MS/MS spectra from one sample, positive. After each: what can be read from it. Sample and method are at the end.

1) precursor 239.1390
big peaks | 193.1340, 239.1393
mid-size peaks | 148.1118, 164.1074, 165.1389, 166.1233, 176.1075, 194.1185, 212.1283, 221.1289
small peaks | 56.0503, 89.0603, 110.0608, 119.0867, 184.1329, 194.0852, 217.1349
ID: Composition C12H19N2O3+; not identified further. Retention time: 0.5 min. Collision energy 35.
Peak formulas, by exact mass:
- 239.1393 precursor
- 221.1289 C12H17N2O2+ loss of H2O
- 212.1283 C11H18NO3+ loss of HCN
- 194.1185 C11H16NO2+ loss of CH3NO
- 193.1340 C11H17N2O+ loss of CH2O2
- 176.1075 C11H14NO+ loss of CH5NO2
- 166.1233 C10H16NO+ loss of C2H3NO2
- 165.1389 C10H17N2+ loss of C2H2O3
- 164.1074 C10H14NO+ loss of C2H5NO2
- 148.1118 C10H14N+ loss of C2H5NO3
- 56.0503 C3H6N+ loss of C9H13NO3
Ranked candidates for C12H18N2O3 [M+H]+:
- O=C(O)C1C2CNCC(C2)C2CCCC(=O)N21 4%
- 2-amino-6-(2-formyl-5-methylpyrrol-1-yl)hexanoic acid, Cc1ccc(C=O)n1CCCCC(N)C(=O)O (in silico) 4%
- O=C(O)C1CC2(CN1)CC1(CCCC1)NC2=O 3%
- not listed 89%

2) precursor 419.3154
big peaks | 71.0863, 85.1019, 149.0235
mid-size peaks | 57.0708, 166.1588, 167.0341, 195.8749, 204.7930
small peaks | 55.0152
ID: Composition C26H43O4+; not identified further. Retention time: 0.7 min. Collision energy 35.
Peak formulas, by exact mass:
- 167.0341 C8H7O4+
- 149.0235 C8H5O3+
- 85.1019 C6H13+
- 71.0863 C5H11+
- 57.0708 C4H9+

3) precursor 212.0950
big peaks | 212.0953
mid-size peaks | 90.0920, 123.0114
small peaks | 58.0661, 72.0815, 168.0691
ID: Composition C7H18NO4S+; not identified further. Retention time: 0.8 min. Collision energy 35.
Peak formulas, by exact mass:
- 212.0953 precursor
- 168.0691 C5H14NO3S+ loss of C2H4O
- 123.0114 C3H7O3S+ loss of C4H11NO
- 90.0920 C4H12NO+ loss of C3H6O3S
- 72.0815 C4H10N+ loss of C3H8O4S
- 58.0661 C3H8N+ loss of C4H10O4S

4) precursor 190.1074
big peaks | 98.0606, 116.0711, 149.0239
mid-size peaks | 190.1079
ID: Composition C8H16NO4+; not identified further. Retention time: 0.8 min. Collision energy 35.
Peak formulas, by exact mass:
- 190.1079 precursor
- 116.0711 C5H10NO2+ loss of C3H6O2
- 98.0606 C5H8NO+ loss of C3H8O3

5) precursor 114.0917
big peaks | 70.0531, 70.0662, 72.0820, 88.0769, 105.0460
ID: Composition C6H12NO+; not identified further. Retention time: 0.8 min. Collision energy 35.
Peak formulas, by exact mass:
- 88.0769 C4H10NO+ loss of C2H2
- 70.0662 C4H8N+ loss of C2H4O
Ranked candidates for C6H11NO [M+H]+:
- 2,4,5-trimethyl-2,5-dihydro-1,3-oxazole, CC1=NC(C)OC1C 26%
- 2-ethynoxy-N,N-dimethylethanamine, C#COCCN(C)C 4%
- 3-(ethylideneamino)butan-2-one, CC=NC(C)C(C)=O 4%
- not listed 66%

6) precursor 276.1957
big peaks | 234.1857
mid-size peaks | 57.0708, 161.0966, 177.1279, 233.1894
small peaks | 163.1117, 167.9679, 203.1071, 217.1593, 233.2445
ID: Composition C17H26NO2+; not identified further. Retention time: 0.8 min. Collision energy 35.
Peak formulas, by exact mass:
- 234.1857 C15H24NO+ loss of C2H2O
- 217.1593 C15H21O+ loss of C2H5NO
- 177.1279 C12H17O+ loss of C5H9NO
- 163.1117 C11H15O+ loss of C6H11NO
- 161.0966 C11H13O+ loss of C6H13NO
- 57.0708 C4H9+

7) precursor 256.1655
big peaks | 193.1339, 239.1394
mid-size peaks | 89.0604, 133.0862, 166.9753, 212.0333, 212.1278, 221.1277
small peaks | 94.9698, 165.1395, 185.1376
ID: Likely formula C12H18N2O3 ([M+NH4]+, ion C12H22N3O3+). Retention time: 1.0 min. Collision energy 35.
Peak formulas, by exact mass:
- 239.1394 C12H19N2O3+ loss of NH3
- 212.1278 C11H18NO3+ loss of CH4N2
- 193.1339 C11H17N2O+ loss of CH5NO2
- 165.1395 C10H17N2+ loss of C2H5NO3

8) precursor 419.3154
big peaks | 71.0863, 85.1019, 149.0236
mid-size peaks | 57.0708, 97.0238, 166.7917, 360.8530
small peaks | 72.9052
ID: Composition C26H43O4+; not identified further. Class: Benzene and substituted derivatives. Retention time: 1.0 min. Collision energy 35.
Peak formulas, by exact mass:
- 149.0236 C8H5O3+
- 85.1019 C6H13+
- 71.0863 C5H11+
- 57.0708 C4H9+

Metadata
Sample origin: Mus musculus
MS platform: Thermo Q Exactive Orbitrap
Sample metadata: treatment: 13C-glucose infusion of dam for 3 hours; material: fetal heart; health: diabetic pregnancy (hyperglycemic); genotype: Akita diabetic dam; time: embryonic day 10
Study: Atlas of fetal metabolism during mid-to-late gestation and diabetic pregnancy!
